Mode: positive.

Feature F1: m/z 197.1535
57.0697:11[C4H9+] 73.0646:15[C4H9O+] 111.0803:100[C7H11O+ (C5H10O lost)] 113.0960:31[C7H13O+ (C5H8O lost)] 123.0804:31[C8H11O+ (C4H10O lost)] 125.0960:12[C8H13O+ (C4H8O lost)] 137.0961:12[C9H13O+ (C3H8O lost)] 167.1431:20[C11H19O+ (CH2O lost)] 179.1431:38[C12H19O+ (H2O lost)] 197.1534:38[precursor]
Identity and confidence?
Ion formula C12H21O2+; adduct and structure open. Eluted at 10.2 min.

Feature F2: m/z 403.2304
214.1590:4 215.1069:2 331.2088:100[C15H32NaO6+ (C3H4O2 lost)] 332.2123:14 403.2301:67[precursor]
What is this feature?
Ion C18H36NaO8+, likely [M+Na]+ of C18H36O8; structure open. Eluted at 10.2 min.
Possible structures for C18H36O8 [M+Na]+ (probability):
CC(O)COC(C)COC(C)COC(C)COC(C)COCCC(=O)O (21%)
CCC(C)COCCOCCOCCOCCOCCOCCC(=O)O (15%)
CC(O)COC(C)COC(C)COC(C)COC(C)COC(C)C(=O)O (in silico) (3%)
something else (61%)

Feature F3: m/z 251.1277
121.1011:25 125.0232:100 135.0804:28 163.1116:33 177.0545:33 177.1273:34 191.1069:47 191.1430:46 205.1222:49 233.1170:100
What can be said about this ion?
Not annotated. Eluted at 10.6 min.

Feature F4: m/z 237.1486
135.0805:8[C9H11O+] 149.0961:9[C10H13O+ (C4H8O2 lost)] 149.1324:8[C11H17+ (C3H4O3 lost)] 159.1168:11[C12H15+ (C2H6O3 lost)] 163.0754:9[C10H11O2+ (C4H10O lost)] 163.1118:10[C11H15O+ (C3H6O2 lost)] 177.0910:13[C11H13O2+ (C3H8O lost)] 177.1274:75[C12H17O+ (C2H4O2 lost)] 205.1223:100[C13H17O2+ (CH4O lost)] 237.1490:17[precursor]
Identity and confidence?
Ion C14H21O3+, likely [M+H]+ of C14H20O3; structure open. Eluted at 10.5 min.

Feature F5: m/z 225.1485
97.0645:10[C6H9O+] 109.0646:7[C7H9O+] 123.0803:7[C8H11O+] 151.0753:41[C9H11O2+ (C4H10O lost)] 165.0909:9[C10H13O2+ (C3H8O lost)] 165.1272:6[C11H17O+ (C2H4O2 lost)] 169.0859:60[C9H13O3+ (C4H8 lost)] 179.1430:13[C12H19O+ (CH2O2 lost)] 207.1378:100[C13H19O2+ (H2O lost)] 225.1487:42[precursor]
What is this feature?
Ion C13H21O3+, likely [M+H]+ of C13H20O3; structure open. Eluted at 11.8 min.

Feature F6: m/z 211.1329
123.0440:10[C7H7O2+ (C5H12O lost)] 137.0962:11[C9H13O+ (C3H6O2 lost)] 141.0546:100[C7H9O3+ (C5H10 lost)] 151.0754:15[C9H11O2+ (C3H8O lost)] 151.1119:22[C10H15O+ (C2H4O2 lost)] 153.0910:16[C9H13O2+ (C3H6O lost)] 179.1066:79[C11H15O2+ (CH4O lost)] 183.1166:11 193.1224:43[C12H17O2+ (H2O lost)] 211.1332:73[precursor]
Best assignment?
Ion formula C12H19O3+; adduct and structure open. Eluted at 11.8 min.

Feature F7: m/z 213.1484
99.0437:100[C5H7O2+] 107.0852:17[C8H11+] 135.0804:20[C9H11O+ (C3H10O2 lost)] 139.0752:26[C8H11O2+ (C4H10O lost)] 153.0910:22[C9H13O2+ (C3H8O lost)] 155.1065:98[C9H15O2+ (C3H6O lost)] 157.1011:26 171.0805:17 185.0957:35 213.1490:23[precursor]
What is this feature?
Ion formula C12H21O3+; adduct and structure open. Eluted at 10.1 min.

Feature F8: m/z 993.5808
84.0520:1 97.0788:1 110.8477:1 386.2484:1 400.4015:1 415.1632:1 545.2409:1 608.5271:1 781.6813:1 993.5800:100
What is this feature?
Unknown. Eluted at 10.6 min.

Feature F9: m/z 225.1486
57.0696:44[C4H9+] 93.0696:27[C7H9+] 95.0852:33[C7H11+] 123.0802:23[C8H11O+] 139.0752:21[C8H11O2+ (C5H10O lost)] 151.1480:53[C11H19+ (C2H2O3 lost)] 165.0909:33[C10H13O2+ (C3H8O lost)] 179.1429:100[C12H19O+ (CH2O2 lost)] 207.1377:40[C13H19O2+ (H2O lost)] 225.1490:59[precursor]
What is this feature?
Ion formula C13H21O3+; adduct and structure open. Eluted at 10.9 min.

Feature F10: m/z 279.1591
57.0696:29 135.0803:27[C9H11O+] 149.0960:50[C10H13O+] 177.0909:100[C11H13O2+] 191.1428:43[C13H19O+ (C3H4O3 lost)] 205.0857:36[C12H13O3+ (C4H10O lost)] 219.1378:49[C14H19O2+ (C2H4O2 lost)] 233.1530:51[C15H21O2+ (CH2O2 lost)] 261.1480:52[C16H21O3+ (H2O lost)] 279.1558:31[precursor]
Best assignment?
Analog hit: Terrecyclic Acid | C=C1C(=O)CC2C3CCC(C(=O)O)C12CC3(C)C | [M+H]+ | delta +30.0106 | +CH2O. (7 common, 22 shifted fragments) That gives C16H22O4 ([M+H]+). The link is tentative. Eluted at 11.0 min.

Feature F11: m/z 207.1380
123.0804:1[C8H11O+ (C5H8O lost)] 137.0960:1[C9H13O+ (C4H6O lost)] 137.1325:4[C10H17+ (C3H2O2 lost)] 151.0759:1[C9H11O2+ (C4H8 lost)] 161.1327:1[C12H17+ (CH2O2 lost)] 165.1273:3[C11H17O+ (C2H2O lost)] 179.1427:2[C12H19O+ (CO lost)] 189.1268:1[C13H17O+ (H2O lost)] 191.1068:1[C12H15O2+ (CH4 lost)] 207.1377:100[precursor]
Annotation?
Ion formula C13H19O2+; adduct and structure open. Eluted at 11.3 min.

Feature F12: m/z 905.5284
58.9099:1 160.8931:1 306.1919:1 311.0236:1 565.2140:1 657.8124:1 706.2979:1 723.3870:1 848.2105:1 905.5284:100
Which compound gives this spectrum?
No annotation. Eluted at 10.2 min.

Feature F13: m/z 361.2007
231.1015:7[C14H15O3+] 269.1536:25[C18H21O2+ (C3H8O3 lost)] 273.1121:19[C16H17O4+ (C5H12O lost)] 283.1691:6[C19H23O2+ (C2H6O3 lost)] 287.1641:60[C18H23O3+ (C3H6O2 lost)] 288.1675:9 311.1640:17[C20H23O3+ (CH6O2 lost)] 329.1745:100[C20H25O4+ (CH4O lost)] 330.1779:18 361.2001:11[precursor]
What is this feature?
Ion C21H29O5+, likely [M+H]+ of C21H28O5; structure open. Eluted at 11.6 min.

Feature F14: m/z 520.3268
81.0334:2 93.0697:3 109.0649:2 110.0964:100[C7H12N+] 111.0996:7 150.1277:3 442.2955:2 502.3165:35[C29H44NO6+ (H2O lost)] 503.3195:15 520.3281:43[precursor]
Identity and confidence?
Ion formula C29H46NO7+; adduct and structure open. Eluted at 10.7 min.

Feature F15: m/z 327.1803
97.0646:15[C6H9O+] 167.1067:4[C10H15O2+] 193.0859:7[C11H13O3+] 207.1016:8[C12H15O3+] 235.0964:9 253.1069:5[C13H17O5+ (C4H10O lost)] 263.1640:100[C16H23O3+ (CH2O2 + H2O lost)] 264.1674:11 291.1590:22[C17H23O4+ (2 H2O lost)] 309.1697:8[C17H25O5+ (H2O lost)]
Which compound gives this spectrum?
Ion formula C17H27O6+; adduct and structure open. Eluted at 11.9 min.

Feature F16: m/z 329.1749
145.1012:3 191.0702:3 243.1380:5[C16H19O2+ (C4H6O2 lost)] 265.1581:9[C19H21O+ (CH2O2 + H2O lost)] 269.1536:100[C18H21O2+ (C2H4O2 lost)] 283.1693:7[C19H23O2+ (CH2O2 lost)] 287.1641:19[C18H23O3+ (C2H2O lost)] 293.1537:9[C20H21O2+ (2 H2O lost)] 311.1641:71[C20H23O3+ (H2O lost)] 329.1745:21[precursor]
Best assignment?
Ion formula C20H25O4+; adduct and structure open. Eluted at 11.8 min.

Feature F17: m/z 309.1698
101.0230:43[C4H5O3+] 177.0909:34[C11H13O2+] 181.0858:69[C10H13O3+] 205.0858:23[C12H13O3+] 207.1014:100[C12H15O3+] 223.0962:38[C12H15O4+ (C5H10O lost)] 235.0962:92[C13H15O4+ (C4H10O lost)] 263.1638:74[C16H23O3+ (CH2O2 lost)] 291.1587:62[C17H23O4+ (H2O lost)] 309.1695:81[precursor]
Identity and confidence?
Ion formula C17H25O5+; adduct and structure open. Eluted at 11.9 min.

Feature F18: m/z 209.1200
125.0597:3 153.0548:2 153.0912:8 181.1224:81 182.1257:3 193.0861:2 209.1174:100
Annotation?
Unassigned. Eluted at 11.3 min.

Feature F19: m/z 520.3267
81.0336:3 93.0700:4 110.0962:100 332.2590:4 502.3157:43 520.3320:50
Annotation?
Not annotated. Eluted at 10.7 min.

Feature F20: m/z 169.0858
81.0696:3[C6H9+ (C3H4O3 lost)] 95.0853:14[C7H11+ (C2H2O3 lost)] 109.0646:10[C7H9O+ (C2H4O2 lost)] 113.0231:5[C5H5O3+ (C4H8 lost)] 123.0803:14[C8H11O+ (CH2O2 lost)] 127.0388:7[C6H7O3+ (C3H6 lost)] 127.0752:19[C7H11O2+ (C2H2O lost)] 141.0909:12[C8H13O2+ (CO lost)] 151.0753:11[C9H11O2+ (H2O lost)] 169.0860:100[precursor]
What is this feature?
Ion formula C9H13O3+; adduct and structure open. Eluted at 10.3 min.

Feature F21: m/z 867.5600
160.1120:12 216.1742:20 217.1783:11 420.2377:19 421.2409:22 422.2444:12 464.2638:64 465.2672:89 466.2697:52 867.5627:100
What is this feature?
Unknown. Eluted at 10.8 min.

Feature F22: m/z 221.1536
133.1012:27[C10H13+ (C4H8O2 lost)] 145.1011:29[C11H13+ (C3H8O2 lost)] 147.0806:27[C10H11O+ (C4H10O lost)] 161.0961:100[C11H13O+ (C3H8O lost)] 161.1323:25[C12H17+ (C2H4O2 lost)] 163.1117:58[C11H15O+ (C3H6O lost)] 165.0546:23 203.1065:32 215.0492:27 221.1535:49[precursor]
Annotation?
Ion formula C14H21O2+; adduct and structure open. Eluted at 11.6 min.

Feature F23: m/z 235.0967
161.0960:38[C11H13O+ (C2H2O3 lost)] 165.0909:17[C10H13O2+ (C3H2O2 lost)] 175.0753:88[C11H11O2+ (C2H4O2 lost)] 189.0909:100[C12H13O2+ (CH2O2 lost)] 193.0499:15[C10H9O4+ (C3H6 lost)] 193.0857:52[C11H13O3+ (C2H2O lost)] 207.0651:22[C11H11O4+ (C2H4 lost)] 207.1014:49[C12H15O3+ (CO lost)] 217.0857:22[C13H13O3+ (H2O lost)] 235.0952:28[precursor]
Identity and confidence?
Ion formula C13H15O4+; adduct and structure open. Eluted at 11.4 min.

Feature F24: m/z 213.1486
123.0802:58[C8H11O+ (C4H10O2 lost)] 125.0595:38[C7H9O2+ (C5H12O lost)] 135.0803:36[C9H11O+ (C3H10O2 lost)] 139.0752:41[C8H11O2+ (C4H10O lost)] 153.0909:39[C9H13O2+ (C3H8O lost)] 157.1013:23 177.1272:24[C12H17O+ (2 H2O lost)] 181.0858:73 185.0956:36 195.1378:100[C12H19O2+ (H2O lost)]
What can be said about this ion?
Ion C12H21O3+, likely [M+H]+ of C12H20O3; structure open. Eluted at 10.5 min.

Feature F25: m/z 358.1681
123.1167:50[C9H15+] 153.0910:47[C9H13O2+] 193.1586:31[C13H21O+] 209.1535:91[C13H21O2+] 237.1485:33[C14H21O3+] 239.0735:32[C12H15O3S+] 241.0892:61[C12H17O3S+] 256.1002:35[C12H18NO3S+] 285.0788:100[C13H17O5S+ (C4H11N lost)] 302.1055:57[C13H20NO5S+ (C4H8 lost)]
Identity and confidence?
Best ion formula, uncertain: C17H28NO5S+. Eluted at 9.9 min.

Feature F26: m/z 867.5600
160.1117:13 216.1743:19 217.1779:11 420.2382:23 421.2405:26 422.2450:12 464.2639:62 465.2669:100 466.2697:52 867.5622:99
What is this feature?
Unknown. Eluted at 10.8 min.

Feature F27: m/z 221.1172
83.0489:16[C5H7O+] 85.0282:19[C4H5O2+] 111.0439:7[C6H7O2+] 137.0960:17[C9H13O+ (C4H4O2 lost)] 161.0961:100[C11H13O+ (C2H4O2 lost)] 163.0752:15[C10H11O2+ (C3H6O lost)] 165.0546:30[C9H9O3+ (C4H8 lost)] 175.1117:8[C12H15O+ (CH2O2 lost)] 203.1066:39[C13H15O2+ (H2O lost)] 221.1167:29[precursor]
Best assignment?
Ion formula C13H17O3+; adduct and structure open. Eluted at 9.9 min.

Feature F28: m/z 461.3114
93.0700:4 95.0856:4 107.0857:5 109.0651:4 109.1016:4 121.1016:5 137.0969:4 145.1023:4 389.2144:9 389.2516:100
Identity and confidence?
Unknown. Eluted at 11.4 min.

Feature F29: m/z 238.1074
139.0991:9 176.1069:32[C11H14NO+ (CH2O3 lost)] 177.1147:57[C11H15NO+•] 203.0941:7 204.0780:9[C12H12O3+•] 206.0810:10[C11H12NO3+ (CH4O lost)] 220.0967:39[C12H14NO3+ (H2O lost)] 221.1044:82[C12H15NO3+•] 222.1079:7 238.1071:100[precursor]
Best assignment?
Ion C12H16NO4+, likely [M+H]+ of C12H15NO4; structure open. Eluted at 11.8 min.

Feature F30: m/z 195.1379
107.0853:6[C8H11+ (C4H8O2 lost)] 109.1010:4[C8H13+ (C4H6O2 lost)] 111.0802:7[C7H11O+ (C5H8O lost)] 121.1010:26[C9H13+ (C3H6O2 lost)] 135.0804:7[C9H11O+ (C3H8O lost)] 135.1167:11[C10H15+ (C2H4O2 lost)] 137.0960:100[C9H13O+ (C3H6O lost)] 149.1324:7[C11H17+ (CH2O2 lost)] 177.1273:17[C12H17O+ (H2O lost)] 195.1374:39[precursor]
Best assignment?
Ion formula C12H19O2+; adduct and structure open. Eluted at 10.0 min.

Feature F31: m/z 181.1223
93.0698:2[C7H9+ (C4H8O2 lost)] 95.0854:4[C7H11+ (C4H6O2 lost)] 107.0855:5[C8H11+ (C3H6O2 lost)] 121.1012:4[C9H13+ (C2H4O2 lost)] 135.1169:15[C10H15+ (CH2O2 lost)] 139.0392:1 139.0755:3[C8H11O2+ (C3H6 lost)] 145.1013:3[C11H13+ (2 H2O lost)] 163.1119:15[C11H15O+ (H2O lost)] 181.1224:100[precursor]
What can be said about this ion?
Dihydroactinidiolide, C11H16O2, [M+H]+, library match (level 2). SMILES CC1(C)CCCC2(C)OC(=O)C=C12 Stereochemistry is not determined. Class: Organoheterocyclic compounds / Benzofurans. Eluted at 11.7 min.

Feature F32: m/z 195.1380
57.0696:13[C4H9+] 97.0646:7[C6H9O+ (C6H10O lost)] 125.0596:38[C7H9O2+ (C5H10 lost)] 135.0804:8[C9H11O+ (C3H8O lost)] 137.0961:9[C9H13O+ (C3H6O lost)] 139.0753:67[C8H11O2+ (C4H8 lost)] 149.1325:6[C11H17+ (CH2O2 lost)] 164.1195:5 177.1273:15[C12H17O+ (H2O lost)] 195.1377:100[precursor]
Which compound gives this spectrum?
Ion formula C12H19O2+; adduct and structure open. Eluted at 10.5 min.

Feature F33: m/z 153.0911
68.9969:7[C3HO2+ (C6H12 lost)] 69.0697:3[C5H9+ (C4H4O2 lost)] 93.0697:4[C7H9+ (C2H4O2 lost)] 97.0283:4[C5H5O2+ (C4H8 lost)] 107.0855:7[C8H11+ (CH2O2 lost)] 111.0440:4[C6H7O2+ (C3H6 lost)] 111.0804:5[C7H11O+ (C2H2O lost)] 125.0961:14[C8H13O+ (CO lost)] 135.0805:8[C9H11O+ (H2O lost)] 153.0910:100[precursor]
Best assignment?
Ion C9H13O2+, likely [M+H]+ of C9H12O2; structure open. Eluted at 11.2 min.

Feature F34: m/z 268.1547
101.0596:23[C5H9O2+] 120.0808:5[C8H10N+] 138.0913:5[C8H12NO+] 162.0914:11[C10H12NO+] 180.1019:6[C10H14NO2+ (C4H8O2 lost)] 194.1176:100[C11H16NO2+ (C3H6O2 lost)] 212.1285:5[C11H18NO3+ (C3H4O lost)] 236.1281:4[C13H18NO3+ (CH4O lost)] 250.1438:19[C14H20NO3+ (H2O lost)] 268.1543:8[precursor]
What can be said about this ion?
Ion C14H22NO4+, likely [M+H]+ of C14H21NO4; structure open. Eluted at 11.5 min.

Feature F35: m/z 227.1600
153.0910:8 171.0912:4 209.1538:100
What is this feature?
No annotation. Eluted at 11.4 min.

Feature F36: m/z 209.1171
57.0696:5[C4H9+] 111.0439:9[C6H7O2+ (C6H10O lost)] 125.0596:12[C7H9O2+ (C5H8O lost)] 153.0546:100[C8H9O3+ (C4H8 lost)] 154.0579:3 167.1066:5[C10H15O2+ (C2H2O lost)] 181.1223:25[C11H17O2+ (CO lost)] 185.1171:4 209.1170:91[precursor]
Best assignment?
Ion formula C12H17O3+; adduct and structure open. Eluted at 10.1 min.

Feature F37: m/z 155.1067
67.0540:7[C5H7+ (C4H8O2 lost)] 81.0697:4 95.0489:3 95.0853:3 99.0439:3 99.0802:4 109.1010:100[C8H13+ (CH2O2 lost)] 113.0596:12[C6H9O2+ (C3H6 lost)] 137.0961:35[C9H13O+ (H2O lost)] 155.1066:79[precursor]
Which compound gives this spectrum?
Ion C9H15O2+, likely [M+H]+ of C9H14O2; structure open. Eluted at 10.5 min.
Possible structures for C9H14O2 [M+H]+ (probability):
2-nonen-4-olide, CCCCCC1C=CC(=O)O1 (43%)
2-butan-2-yl-2,3-dihydropyran-6-one, CCC(C)C1CC=CC(=O)O1 (5%)
2-butyl-3-methyl-2H-furan-5-one, CCCCC1OC(=O)C=C1C (3%)
something else (49%)

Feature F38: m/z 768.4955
81.0696:5[C6H9+] 87.0438:18[C4H7O2+] 89.0595:100[C4H9O2+] 99.0801:9[C6H11O+] 107.0702:6[C4H11O3+] 131.0703:5[C6H11O3+] 133.0859:72[C6H13O3+] 143.1067:4[C8H15O2+] 177.1123:7[C8H17O4+] 195.1226:3
Which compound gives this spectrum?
Ion C34H74NO17+, likely [M+NH4]+ of C34H70O17; structure open. Class: Organooxygen compounds. Eluted at 9.7 min.
Possible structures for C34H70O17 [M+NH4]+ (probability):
CCC(CO)(COCCOCCOCCOCCOCCOCCOCCO)COCCOCCOCCOCCOCCOCCOCCO (in silico) (7%)
CCC(COCCOCCOCCOCCO)(COCCOCCOCCOCCOCCO)COCCOCCOCCOCCOCCO (in silico) (4%)
something else (89%)

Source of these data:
Species: Ostreopsis
Mass spectrometer: LTQ Orbitrap Elite
Study design: Non-targeted LC-MS/MS of the exometabolome of an Ostreopsis dinoflagellate culture. Supernatant was extracted on PPL cartridges at pH 2 and pH 8 and compared with blanks and a palytoxin standard.
Extract: PPL solid phase extraction at pH 2
Material: culture supernatant
Data set: Non-targted LC-MS/MS of Ostreopsis exometabolome from culture PPL extracts and PLTX standard
Accession: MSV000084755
